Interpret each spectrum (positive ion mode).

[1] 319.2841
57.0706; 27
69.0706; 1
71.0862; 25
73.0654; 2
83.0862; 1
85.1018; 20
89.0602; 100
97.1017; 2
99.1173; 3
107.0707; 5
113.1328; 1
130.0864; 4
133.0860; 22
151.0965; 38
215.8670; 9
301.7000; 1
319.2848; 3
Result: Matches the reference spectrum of Triethylene Glycol Monododecyl Ether. Formula C18H38O4, ion [M+H]+, structure CCCCCCCCCCCCOCCOCCOCCO. The spectrum does not place double bonds or branches. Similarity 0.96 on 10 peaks. tR 10.9 min.
Peak formulas, by exact mass: 319.2848 = C18H39O4+ (precursor) | 151.0965 = C6H15O4+ | 107.0707 = C4H11O3+ | 99.1173 = C7H15+ | 97.1017 = C7H13+ | 85.1018 = C6H13+ | 73.0654 = C4H9O+ | 71.0862 = C5H11+ | 57.0706 = C4H9+

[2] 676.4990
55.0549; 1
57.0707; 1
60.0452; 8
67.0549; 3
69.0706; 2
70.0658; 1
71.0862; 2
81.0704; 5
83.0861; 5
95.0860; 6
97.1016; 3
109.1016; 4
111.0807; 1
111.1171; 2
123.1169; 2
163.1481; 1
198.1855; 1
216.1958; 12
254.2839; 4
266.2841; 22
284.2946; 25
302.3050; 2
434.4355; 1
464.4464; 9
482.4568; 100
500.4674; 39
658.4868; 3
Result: Ion C36H70NO10+, likely [M+H]+ of C36H69NO10; structure open. tR 10.9 min.
Peak formulas, by exact mass: 500.4674 = C30H62NO4+ | 482.4568 = C30H60NO3+ | 464.4464 = C30H58NO2+ | 284.2946 = C18H38NO+ | 266.2841 = C18H36N+ | 216.1958 = C12H26NO2+ | 95.0860 = C7H11+ | 83.0861 = C6H11+ | 81.0704 = C6H9+ | 60.0452 = C2H6NO+
Ranked candidates for C36H69NO10 [M+H]+: CCCCCCCCCCCCCCCC(O)C(COC1OC(C(=O)O)C(O)C(O)C1O)NC(=O)C(O)CCCCCCCCCC (in silico) (19%) | something else (81%)

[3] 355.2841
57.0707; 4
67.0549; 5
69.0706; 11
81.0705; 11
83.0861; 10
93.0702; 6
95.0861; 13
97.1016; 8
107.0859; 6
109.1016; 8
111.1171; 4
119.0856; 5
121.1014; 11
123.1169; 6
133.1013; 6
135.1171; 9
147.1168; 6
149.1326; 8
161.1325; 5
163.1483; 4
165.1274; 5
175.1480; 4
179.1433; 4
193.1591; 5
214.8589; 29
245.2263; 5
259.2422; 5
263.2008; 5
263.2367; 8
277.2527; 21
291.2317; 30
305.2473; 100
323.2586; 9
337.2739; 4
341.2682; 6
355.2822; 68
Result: Not annotated. tR 11.0 min.

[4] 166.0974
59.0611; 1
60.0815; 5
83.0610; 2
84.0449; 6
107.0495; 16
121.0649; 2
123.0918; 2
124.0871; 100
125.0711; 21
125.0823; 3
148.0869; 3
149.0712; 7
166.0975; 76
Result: Ion C8H12N3O+, likely [M+H]+ of C8H11N3O; structure open. tR 11.8 min.
Peak formulas, by exact mass: 166.0975 = C8H12N3O+ (precursor) | 149.0712 = C8H9N2O+ | 125.0711 = C6H9N2O+ | 124.0871 = C6H10N3+ | 107.0495 = C7H7O+ | 84.0449 = C4H6NO+
Ranked candidates for C8H11N3O [M+H]+: N-(2,5-dimethylpyrimidin-4-yl)acetamide, CC(=O)Nc1nc(C)ncc1C (in silico) (9%) | CC(=O)Nc1cnc(C)nc1C (in silico) (4%) | CC(=O)Nc1nc(C)cnc1C (in silico) (4%) | something else (83%)

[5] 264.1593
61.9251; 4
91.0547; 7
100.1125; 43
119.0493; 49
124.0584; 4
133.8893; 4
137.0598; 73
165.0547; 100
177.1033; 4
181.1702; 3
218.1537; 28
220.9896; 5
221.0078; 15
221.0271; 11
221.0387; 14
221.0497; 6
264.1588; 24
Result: Ion C15H22NO3+, likely [M+H]+ of C15H21NO3; structure open. Likely class: Carboxylic acids and derivatives. tR 12.2 min.
Peak formulas, by exact mass: 264.1588 = C15H22NO3+ (precursor) | 218.1537 = C14H20NO+ | 165.0547 = C9H9O3+ | 137.0598 = C8H9O2+ | 119.0493 = C8H7O+ | 100.1125 = C6H14N+ | 91.0547 = C7H7+
Ranked candidates for C15H21NO3 [M+H]+: 2-(cyclohexylamino)-2-(4-hydroxyphenyl)propanoic acid, CC(NC1CCCCC1)(C(=O)O)c1ccc(O)cc1 (21%) | something else (79%)

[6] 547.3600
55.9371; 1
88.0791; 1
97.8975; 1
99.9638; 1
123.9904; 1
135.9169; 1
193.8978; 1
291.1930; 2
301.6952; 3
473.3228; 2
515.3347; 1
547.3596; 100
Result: Unassigned. tR 12.3 min.

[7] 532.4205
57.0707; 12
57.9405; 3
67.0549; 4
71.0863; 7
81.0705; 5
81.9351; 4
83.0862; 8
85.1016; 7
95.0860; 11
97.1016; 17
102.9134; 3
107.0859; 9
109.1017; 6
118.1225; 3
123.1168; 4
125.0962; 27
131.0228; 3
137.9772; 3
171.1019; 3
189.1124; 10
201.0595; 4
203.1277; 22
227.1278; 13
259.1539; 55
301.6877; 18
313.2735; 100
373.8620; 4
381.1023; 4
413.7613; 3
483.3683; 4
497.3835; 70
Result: Ion C29H58NO7+, likely [M+NH4]+ of C29H54O7; structure open. Likely class: Glycerolipids. tR 12.3 min.
Peak formulas, by exact mass: 497.3835 = C29H53O6+ | 313.2735 = C19H37O3+ | 259.1539 = C13H23O5+ | 227.1278 = C12H19O4+ | 203.1277 = C10H19O4+ | 189.1124 = C9H17O4+ | 125.0962 = C8H13O+ | 123.1168 = C9H15+ | 109.1017 = C8H13+ | 107.0859 = C8H11+ | 97.1016 = C7H13+ | 95.0860 = C7H11+ | 85.1016 = C6H13+ | 83.0862 = C6H11+ | 81.0705 = C6H9+ | 71.0863 = C5H11+ | 57.0707 = C4H9+
Ranked candidates for C29H54O7 [M+NH4]+: CCCCCCCCCCCCCCCC(=O)OCC(CO)OC(=O)CCCCCCCC(=O)OC (in silico) (5%) | CCCCCCCCCCCCCCCC(=O)OC(CO)COC(=O)CCCCCCCC(=O)OC (in silico) (5%) | something else (90%)

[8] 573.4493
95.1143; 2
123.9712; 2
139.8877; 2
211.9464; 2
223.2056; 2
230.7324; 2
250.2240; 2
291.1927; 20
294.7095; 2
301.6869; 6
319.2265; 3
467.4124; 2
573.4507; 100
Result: Not annotated. tR 12.4 min.

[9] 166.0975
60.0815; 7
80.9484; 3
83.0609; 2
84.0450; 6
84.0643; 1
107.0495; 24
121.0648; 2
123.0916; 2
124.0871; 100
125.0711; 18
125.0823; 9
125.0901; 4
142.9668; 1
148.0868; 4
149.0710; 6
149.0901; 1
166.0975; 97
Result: Ion C8H12N3O+, likely [M+H]+ of C8H11N3O; structure open. tR 12.6 min.
Peak formulas, by exact mass: 166.0975 = C8H12N3O+ (precursor) | 149.0710 = C8H9N2O+ | 148.0868 = C8H10N3+ | 125.0711 = C6H9N2O+ | 124.0871 = C6H10N3+ | 107.0495 = C7H7O+ | 84.0450 = C4H6NO+
Ranked candidates for C8H11N3O [M+H]+: N-(2,5-dimethylpyrimidin-4-yl)acetamide, CC(=O)Nc1nc(C)ncc1C (in silico) (9%) | CC(=O)Nc1cnc(C)nc1C (in silico) (4%) | CC(=O)Nc1nc(C)cnc1C (in silico) (4%) | something else (83%)

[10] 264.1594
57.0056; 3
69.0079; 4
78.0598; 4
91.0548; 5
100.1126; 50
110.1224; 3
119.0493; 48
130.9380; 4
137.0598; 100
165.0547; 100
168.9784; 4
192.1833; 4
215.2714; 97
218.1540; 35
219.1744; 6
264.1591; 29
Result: Ion C15H22NO3+, likely [M+H]+ of C15H21NO3; structure open. Likely class: Carboxylic acids and derivatives. tR 12.7 min.
Peak formulas, by exact mass: 264.1591 = C15H22NO3+ (precursor) | 218.1540 = C14H20NO+ | 165.0547 = C9H9O3+ | 137.0598 = C8H9O2+ | 119.0493 = C8H7O+ | 100.1126 = C6H14N+ | 91.0548 = C7H7+
Ranked candidates for C15H21NO3 [M+H]+: 2-(cyclohexylamino)-2-(4-hydroxyphenyl)propanoic acid, CC(NC1CCCCC1)(C(=O)O)c1ccc(O)cc1 (21%) | something else (79%)

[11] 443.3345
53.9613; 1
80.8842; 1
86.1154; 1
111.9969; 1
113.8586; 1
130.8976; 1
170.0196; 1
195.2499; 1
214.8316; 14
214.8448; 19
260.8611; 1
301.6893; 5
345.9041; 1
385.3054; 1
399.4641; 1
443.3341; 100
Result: Unassigned. tR 12.9 min.

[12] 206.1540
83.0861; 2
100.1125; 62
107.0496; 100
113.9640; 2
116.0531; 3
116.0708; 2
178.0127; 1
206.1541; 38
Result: Ion C13H20NO+, likely [M+H]+ of C13H19NO; structure open. Likely class: Phenols. tR 13.7 min.
Peak formulas, by exact mass: 206.1541 = C13H20NO+ (precursor) | 107.0496 = C7H7O+ | 100.1125 = C6H14N+
Ranked candidates for C13H19NO [M+H]+: 2-[(cyclohexylamino)methyl]phenol, Oc1ccccc1CNC1CCCCC1 (46%) | something else (54%)

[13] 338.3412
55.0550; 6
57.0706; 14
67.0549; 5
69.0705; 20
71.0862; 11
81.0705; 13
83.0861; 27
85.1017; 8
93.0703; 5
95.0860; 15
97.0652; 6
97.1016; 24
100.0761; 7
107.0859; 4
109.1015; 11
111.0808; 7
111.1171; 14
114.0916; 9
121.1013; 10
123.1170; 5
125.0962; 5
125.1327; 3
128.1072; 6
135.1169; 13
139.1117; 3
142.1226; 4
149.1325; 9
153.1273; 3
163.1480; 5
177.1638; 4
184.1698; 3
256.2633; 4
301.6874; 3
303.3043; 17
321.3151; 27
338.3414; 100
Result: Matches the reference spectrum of FA 22:1 amide: C22H43NO, ion [M+H]+. Class: fatty acid amide. tR 14.1 min.
Peak formulas, by exact mass: 338.3414 = C22H44NO+ (precursor) | 321.3151 = C22H41O+ | 303.3043 = C22H39+ | 177.1638 = C13H21+ | 163.1480 = C12H19+ | 149.1325 = C11H17+ | 142.1226 = C8H16NO+ | 139.1117 = C9H15O+ | 135.1169 = C10H15+ | 128.1072 = C7H14NO+ | 125.1327 = C9H17+ | 125.0962 = C8H13O+ | 123.1170 = C9H15+ | 121.1013 = C9H13+ | 114.0916 = C6H12NO+ | 111.1171 = C8H15+ | 111.0808 = C7H11O+ | 109.1015 = C8H13+ | 107.0859 = C8H11+ | 100.0761 = C5H10NO+ | 97.1016 = C7H13+ | 97.0652 = C6H9O+ | 95.0860 = C7H11+ | 93.0703 = C7H9+ | 85.1017 = C6H13+ | 83.0861 = C6H11+ | 81.0705 = C6H9+ | 71.0862 = C5H11+ | 69.0705 = C5H9+ | 67.0549 = C5H7+ | 57.0706 = C4H9+ | 55.0550 = C4H7+

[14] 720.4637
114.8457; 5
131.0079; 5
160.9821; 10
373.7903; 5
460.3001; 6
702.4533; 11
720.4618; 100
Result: Unknown. tR 14.1 min.

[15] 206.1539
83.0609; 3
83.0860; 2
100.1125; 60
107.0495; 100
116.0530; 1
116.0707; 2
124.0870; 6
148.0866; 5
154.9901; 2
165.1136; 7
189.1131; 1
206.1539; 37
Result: Ion C13H20NO+, likely [M+H]+ of C13H19NO; structure open. Likely class: Phenols. tR 14.2 min.
Peak formulas, by exact mass: 206.1539 = C13H20NO+ (precursor) | 107.0495 = C7H7O+ | 100.1125 = C6H14N+
Ranked candidates for C13H19NO [M+H]+: 2-[(cyclohexylamino)methyl]phenol, Oc1ccccc1CNC1CCCCC1 (46%) | something else (54%)

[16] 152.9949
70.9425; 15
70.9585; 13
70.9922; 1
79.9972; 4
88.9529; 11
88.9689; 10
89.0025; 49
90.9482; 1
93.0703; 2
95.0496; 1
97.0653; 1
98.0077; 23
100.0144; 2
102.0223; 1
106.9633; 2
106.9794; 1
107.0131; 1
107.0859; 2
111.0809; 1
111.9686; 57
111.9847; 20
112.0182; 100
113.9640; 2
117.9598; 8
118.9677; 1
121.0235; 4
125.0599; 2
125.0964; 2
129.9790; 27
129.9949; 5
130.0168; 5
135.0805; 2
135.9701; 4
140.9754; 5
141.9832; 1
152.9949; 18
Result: No confident match or formula. tR 14.4 min.

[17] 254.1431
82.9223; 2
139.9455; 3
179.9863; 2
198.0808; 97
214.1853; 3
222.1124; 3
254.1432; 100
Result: Irgarol, CSc1nc(NC2CC2)nc(NC(C)(C)C)n1; C11H19N5S, [M+H]+. No standard was run. Likely class: Triazines. tR 14.4 min.
Peak formulas, by exact mass: 254.1432 = C11H20N5S+ (precursor) | 198.0808 = C7H12N5S+ (*Nc1nc(NC2CC2)nc(SC)n1)
Ranked candidates for C11H19N5S [M+H]+: Irgarol, CSc1nc(NC2CC2)nc(NC(C)(C)C)n1 (93%) | something else (7%)

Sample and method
Organism listed for the study: Synechococcus and Environmental
Instrument: Q-Exactive HF
Preparation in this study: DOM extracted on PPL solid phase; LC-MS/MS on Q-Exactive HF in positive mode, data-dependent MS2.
Method: Q-Exactive HF, positive mode, MS2
Data set: InterLab DOM Comparison Lab 8 - Raw and mzML files
Tags: InterLab DOM Samples
MassIVE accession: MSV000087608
